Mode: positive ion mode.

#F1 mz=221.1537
79.054 (I=44) (C6H7+)
81.070 (I=44) (C6H9+)
91.054 (I=32) (C7H7+)
93.070 (I=68) (C7H9+)
105.070 (I=48) (C8H9+)
107.086 (I=59) (C8H11+)
119.086 (I=98) (C9H11+)
121.101 (I=42) (C9H13+)
133.103 (I=44)
159.117 (I=36) (C12H15+ (loss of C2H6O2))
161.132 (I=100) (C12H17+ (loss of C2H4O2))
185.133 (I=38) (C14H17+ (loss of 2 H2O))
203.143 (I=48) (C14H19O+ (loss of H2O))
221.154 (I=67) (C14H21O2+ precursor)
ID: The ion is C14H21O2+. Estimated probability 1.00. Eluted at 3.7 min.

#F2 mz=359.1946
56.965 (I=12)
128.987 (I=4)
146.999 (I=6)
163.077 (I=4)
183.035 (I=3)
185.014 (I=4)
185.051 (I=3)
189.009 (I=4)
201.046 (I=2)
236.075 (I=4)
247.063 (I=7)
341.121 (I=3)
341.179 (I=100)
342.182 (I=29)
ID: Not annotated. Eluted at 4.0 min.

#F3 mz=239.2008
57.070 (I=43) (C4H9+)
69.070 (I=100) (C5H9+)
81.070 (I=33) (C6H9+)
83.086 (I=78) (C6H11+)
95.087 (I=71) (C7H11+)
97.101 (I=82) (C7H13+)
109.101 (I=100) (C8H13+)
111.117 (I=48) (C8H15+)
123.118 (I=93)
147.119 (I=41)
179.182 (I=78)
203.180 (I=96) (C15H23+ (loss of 2 H2O))
221.190 (I=83) (C15H25O+ (loss of H2O))
239.201 (I=32) (C15H27O2+ precursor)
ID: The ion is C15H27O2+. Estimated probability 1.00. Eluted at 4.2 min.

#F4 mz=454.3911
57.071 (I=3)
60.081 (I=12) (C3H10N+)
69.071 (I=1)
71.086 (I=2)
83.086 (I=2)
85.029 (I=100) (C4H5O2+)
85.102 (I=1)
86.032 (I=5)
97.102 (I=1)
144.104 (I=3)
313.277 (I=2)
454.389 (I=45) (C27H52NO4+ precursor)
ID: The ion is C27H52NO4+. Estimated probability 1.00. Eluted at 4.5 min.

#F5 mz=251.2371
57.070 (I=95) (C4H9+)
67.055 (I=28) (C5H7+)
69.071 (I=11) (C5H9+)
71.086 (I=100) (C5H11+)
81.070 (I=48) (C6H9+)
83.086 (I=9) (C6H11+)
93.071 (I=20) (C7H9+)
95.087 (I=26) (C7H11+)
107.087 (I=20) (C8H11+)
109.102 (I=20) (C8H13+)
121.103 (I=11)
123.118 (I=30) (C9H15+)
141.128 (I=73) (C9H17O+)
251.240 (I=21)
ID: The ion is C17H31O+. Estimated probability 0.98. Eluted at 4.5 min.

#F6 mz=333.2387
57.070 (I=24) (C4H9+)
60.915 (I=3)
67.055 (I=2) (C5H7+)
68.988 (I=2)
71.086 (I=21) (C5H11+)
77.087 (I=2)
81.071 (I=3) (C6H9+)
85.102 (I=17) (C6H13+)
89.060 (I=24)
95.086 (I=4) (C7H11+)
133.087 (I=4)
151.098 (I=16)
213.809 (I=3)
333.240 (I=100) (C19H34NaO3+ precursor)
ID: The ion is C19H34NaO3+. This ion alone may not settle the call. Estimated probability 0.94. Eluted at 4.6 min.

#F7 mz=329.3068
57.070 (I=75) (C4H9+)
69.070 (I=77) (C5H9+)
71.086 (I=69) (C5H11+)
81.070 (I=83) (C6H9+)
83.086 (I=81) (C6H11+)
85.101 (I=46) (C6H13+)
95.086 (I=79) (C7H11+)
97.102 (I=67) (C7H13+)
109.103 (I=53)
121.101 (I=100) (C9H13+)
135.117 (I=79) (C10H15+)
149.133 (I=47) (C11H17+)
219.211 (I=82)
237.225 (I=58)
ID: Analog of 16-hydroxypalmitic acid (O=C(O)CCCCCCCCCCCCCCCO); mass difference +56.0626, +C4H8. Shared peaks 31, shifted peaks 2. Likely C20H40O3, observed as [M+H]+. Likely change: C4H8 more (longer chain). The scaffold is a hypothesis. Eluted at 4.6 min.

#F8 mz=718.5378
57.070 (I=34) (C4H9+)
67.055 (I=22) (C5H7+)
69.070 (I=25) (C5H9+)
71.086 (I=29) (C5H11+)
81.070 (I=31) (C6H9+)
83.086 (I=32) (C6H11+)
85.101 (I=19) (C6H13+)
95.085 (I=47) (C7H11+)
97.101 (I=21) (C7H13+)
109.101 (I=27) (C8H13+)
121.101 (I=12) (C9H13+)
184.073 (I=100) (C5H15NO4P+)
577.518 (I=84) (C37H69O4+)
578.522 (I=38)
ID: The ion is C39H77NO8P+. Estimated probability 0.98. Eluted at 4.6 min.

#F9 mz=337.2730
55.055 (I=15) (C4H7+)
57.034 (I=15) (C3H5O+)
67.055 (I=38) (C5H7+)
69.070 (I=33) (C5H9+)
81.070 (I=55) (C6H9+)
83.086 (I=27) (C6H11+)
93.070 (I=14) (C7H9+)
95.086 (I=54) (C7H11+)
97.101 (I=20) (C7H13+)
109.101 (I=35) (C8H13+)
121.101 (I=14) (C9H13+)
123.117 (I=15) (C9H15+)
133.102 (I=12) (C10H13+)
337.273 (I=100) (C21H37O3+ precursor)
ID: Lipid MG 18:2 (C21H38O4, [M+H-H2O]+); chains and positions are not fixed. Estimated probability 0.91. Eluted at 4.7 min.

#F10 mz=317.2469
67.055 (I=73) (C5H7+)
81.070 (I=80) (C6H9+)
91.054 (I=63) (C7H7+)
95.085 (I=62) (C7H11+)
105.070 (I=100) (C8H9+)
119.086 (I=63) (C9H11+)
129.070 (I=40)
131.086 (I=94) (C10H11+)
145.101 (I=64) (C11H13+)
157.101 (I=49)
183.117 (I=48)
201.128 (I=45)
285.220 (I=55) (C18H30NaO+ (loss of CH4O))
317.247 (I=98) (C19H34NaO2+ precursor)
ID: The ion is C19H34NaO2+. This ion alone may not settle the call. Estimated probability 0.90. Eluted at 4.8 min.

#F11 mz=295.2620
55.055 (I=29) (C4H7+)
57.070 (I=68) (C4H9+)
69.070 (I=90) (C5H9+)
71.086 (I=46) (C5H11+)
81.070 (I=69) (C6H9+)
83.086 (I=100) (C6H11+)
95.086 (I=67) (C7H11+)
97.101 (I=83) (C7H13+)
109.101 (I=43) (C8H13+)
111.117 (I=47) (C8H15+)
121.101 (I=35) (C9H13+)
123.118 (I=28) (C9H15+)
133.101 (I=33) (C10H13+)
135.117 (I=31) (C10H15+)
ID: The ion is C19H35O2+. Estimated probability 1.00. Eluted at 4.8 min.

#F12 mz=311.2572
57.070 (I=53) (C4H9+)
67.055 (I=48) (C5H7+)
69.070 (I=45) (C5H9+)
71.086 (I=56) (C5H11+)
81.070 (I=100) (C6H9+)
83.086 (I=41) (C6H11+)
95.086 (I=79) (C7H11+)
97.101 (I=35) (C7H13+)
109.101 (I=66) (C8H13+)
121.101 (I=27) (C9H13+)
123.117 (I=35) (C9H15+)
141.128 (I=33) (C9H17O+)
293.247 (I=29) (C19H33O2+ (loss of H2O))
311.255 (I=26) (C19H35O3+ precursor)
ID: The ion is C19H35O3+. Estimated probability 1.00. Eluted at 4.8 min.

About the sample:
Organism: Mus musculus
Mass spectrometer: Q-Exactive
Preparation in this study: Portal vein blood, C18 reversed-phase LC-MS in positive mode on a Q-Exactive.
Material: portal vein blood
Treatment: intermittent hypoxia (IHH)
Method: C18 reversed-phase, positive mode, Q-Exactive
Medium: high-fat diet
Time: 4 weeks
Genotype: LDLR knockout
Latitude and longitude as deposited: 32.84 N, 117.26 W
Dataset: Mouse Blood Metabolites
